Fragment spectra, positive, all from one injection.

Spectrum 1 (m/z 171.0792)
171.082 ... 35
169.063 ... 23
155.060 ... 19
154.068 ... 8
153.068 ... 35
152.062 ... 100
145.057 ... 21
144.055 ... 98
143.081 ... 16
141.067 ... 20 (C11H9+ (CH2O lost))
129.064 ... 14
128.059 ... 85
127.049 ... 13
117.068 ... 8 (C9H9+ (C3H2O lost))
116.059 ... 19
115.052 ... 91 (C9H7+ (C3H4O lost))
103.054 ... 11 (C8H7+ (C4H4O lost))
91.056 ... 9
ID: Ion formula C12H11O+; adduct and structure open. Possibly formed in the source. RT = 4.0 min

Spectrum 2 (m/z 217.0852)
182.078 ... 5
181.075 ... 16
172.081 ... 9
171.079 ... 100 (C12H11O+ (CH2O2 lost))
169.062 ... 5 (C12H9O+ (CH4O2 lost))
157.064 ... 6 (C11H9O+ (C2H4O2 lost))
155.058 ... 9
154.077 ... 10
153.069 ... 50 (C12H9+ (CH2O2 + H2O lost))
152.061 ... 32
144.055 ... 10
143.084 ... 28 (C11H11+ (C2H2O3 lost))
143.047 ... 4
131.048 ... 7 (C9H7O+ (C4H6O2 lost))
129.065 ... 7
128.060 ... 50
115.053 ... 13 (C9H7+)
103.055 ... 5 (C8H7+)
ID: C13H13O3+; most likely C13H12O3 as [M+H]+. No structure assigned. Likely class: Naphthalenes. RT = 4.0 min.
Ranked candidates for C13H12O3 [M+H]+: O-desmethyl-naproxen, CC(C(=O)O)c1ccc2cc(O)ccc2c1 (0.30); 6-hydroxy-alpha-methylnaphthaleneacetic acid, CC(C(=O)O)c1cccc2cc(O)ccc12 (0.09); none of these (0.61)

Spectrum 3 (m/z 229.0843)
201.089 ... 6 (C13H13O2+ (CO lost))
184.082 ... 15
183.079 ... 100 (C13H11O+ (CH2O2 lost))
182.069 ... 4
170.069 ... 7
169.060 ... 16
168.055 ... 55
159.080 ... 4 (C11H11O+ (C3H2O2 lost))
158.071 ... 7
155.085 ... 8 (C12H11+ (C2H2O3 lost))
154.073 ... 4
153.068 ... 15 (C12H9+ (C2H4O3 lost))
152.061 ... 17
144.056 ... 17
142.077 ... 4
141.067 ... 9
140.061 ... 29
139.053 ... 7 (C11H7+ (C3H6O3 lost))
ID: C14H13O3+; most likely C14H12O3 as [M+H]+. No structure assigned. Likely class: Naphthalenes. RT = 4.2 min.
Ranked candidates for C14H12O3 [M+H]+: 2-(6-methoxynaphthalen-2-yl)prop-2-enoic acid, C=C(C(=O)O)c1ccc2cc(OC)ccc2c1 (0.06); 2-(4-methoxynaphthalen-1-yl)prop-2-enoic acid, C=C(C(=O)O)c1ccc(OC)c2ccccc12 (0.04); none of these (0.90)

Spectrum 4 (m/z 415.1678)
415.167 ... 2 (C22H27N2O4S+ precursor)
310.090 ... 3 (C18H16NO2S+)
180.028 ... 4 (C8H6NO4+)
179.034 ... 11
178.030 ... 100 (C9H8NOS+)
151.040 ... 2
150.036 ... 13 (C8H8NS+)
137.060 ... 3 (C5H13O2S+)
ID: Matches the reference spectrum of Diltiazem. Formula C22H26N2O4S, ion [M+H]+, structure COc1ccc(C2Sc3ccccc3N(CCN(C)C)C(=O)C2OC(C)=O)cc1. Belongs to Benzothiazepines. RT = 4.3 min

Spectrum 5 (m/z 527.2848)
316.231 ... 27
315.230 ... 68 (C21H31O2+)
315.193 ... 9 (C20H27O3+)
303.234 ... 11
298.222 ... 25
297.222 ... 100 (C21H29O+)
285.220 ... 17 (C20H29O+)
279.211 ... 32 (C21H27+)
273.218 ... 16 (C19H29O+)
269.226 ... 18 (C20H29+)
267.214 ... 13
255.207 ... 42 (C19H27+)
187.110 ... 10 (C13H15O+)
161.132 ... 14 (C12H17+)
159.120 ... 9
157.096 ... 9
141.017 ... 16 (C6H5O4+)
107.087 ... 10
ID: C27H43O10+; most likely C27H42O10 as [M+H]+. No structure assigned. Likely class: Steroids and steroid derivatives. RT = 4.5 min.
Ranked candidates for C27H42O10 [M+H]+: CC12CCC(O)CC1CCC1C2CCC2(C)C1CCC2(O)C(=O)COC1OC(C(=O)O)C(O)C(O)C1O (0.15); CC12CCC(OC3OC(C(=O)O)C(O)C(O)C3O)CC1CCC1C2CCC2(C)C1CCC2(O)C(=O)CO (0.07); CC12CC(=O)C3C(CCC4CC(OC5OC(C(=O)O)C(O)C(O)C5O)CCC43C)C1CCC2C(O)CO (0.07); none of these (0.71)

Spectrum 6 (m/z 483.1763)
324.089 ... 2
323.077 ... 7
307.047 ... 2
278.047 ... 3
254.085 ... 12
253.081 ... 100
251.184 ... 2
251.074 ... 3
250.180 ... 4
250.072 ... 3
232.106 ... 3
231.101 ... 5 (C14H15O3+)
186.099 ... 10
185.096 ... 34 (C13H13O+)
170.070 ... 2
158.070 ... 7
154.082 ... 3
144.047 ... 2
ID: C28H28NaO6+; most likely C14H14O3 as [2M+Na]+. No structure assigned. Likely class: Naphthalenes. Another ion of the same compound would help confirm this. RT = 5.0 min

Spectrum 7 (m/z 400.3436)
400.344 ... 100
342.281 ... 10
341.269 ... 16 (C20H37O4+ (C3H9N lost))
339.231 ... 7
338.205 ... 10
337.206 ... 38
331.227 ... 6
319.188 ... 9
283.265 ... 7
274.047 ... 8
272.941 ... 6
250.252 ... 6 (C17H32N+)
239.233 ... 7 (C16H31O+)
184.072 ... 20
144.100 ... 30 (C7H14NO2+)
115.963 ... 6
95.087 ... 6
85.026 ... 75 (C4H5O2+)
ID: Ion formula C23H46NO4+; adduct and structure open. Likely class: Fatty Acyls. RT = 6.7 min

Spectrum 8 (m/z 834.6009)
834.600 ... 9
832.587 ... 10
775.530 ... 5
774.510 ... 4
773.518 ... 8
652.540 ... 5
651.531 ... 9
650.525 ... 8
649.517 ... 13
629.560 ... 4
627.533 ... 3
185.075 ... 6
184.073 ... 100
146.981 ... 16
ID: [M+H]+ of PC 40:6, C48H84NO8P. RT = 8.2 min

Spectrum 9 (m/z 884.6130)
884.616 ... 100 (C52H87NO8P+ precursor)
882.496 ... 14
628.526 ... 11 (C40H70NO4+)
627.540 ... 15
341.301 ... 11 (C21H41O3+)
306.982 ... 10
305.980 ... 90
299.067 ... 11
283.992 ... 24 (C10H7NO7P+)
283.017 ... 14
268.001 ... 12
266.995 ... 8
225.042 ... 8
189.090 ... 16 (C12H13O2+)
184.072 ... 47
147.047 ... 26
109.104 ... 7
104.111 ... 10
ID: Level 3: PC 44:9 | C52H86NO8P | [M+H]+. RT = 9.4 min

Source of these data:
Organism or sample type: Homo sapiens
Instrument: maXis
Study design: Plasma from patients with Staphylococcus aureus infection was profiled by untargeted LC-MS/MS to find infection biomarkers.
Material: plasma
Title: S aureus infection biomarkers
MassIVE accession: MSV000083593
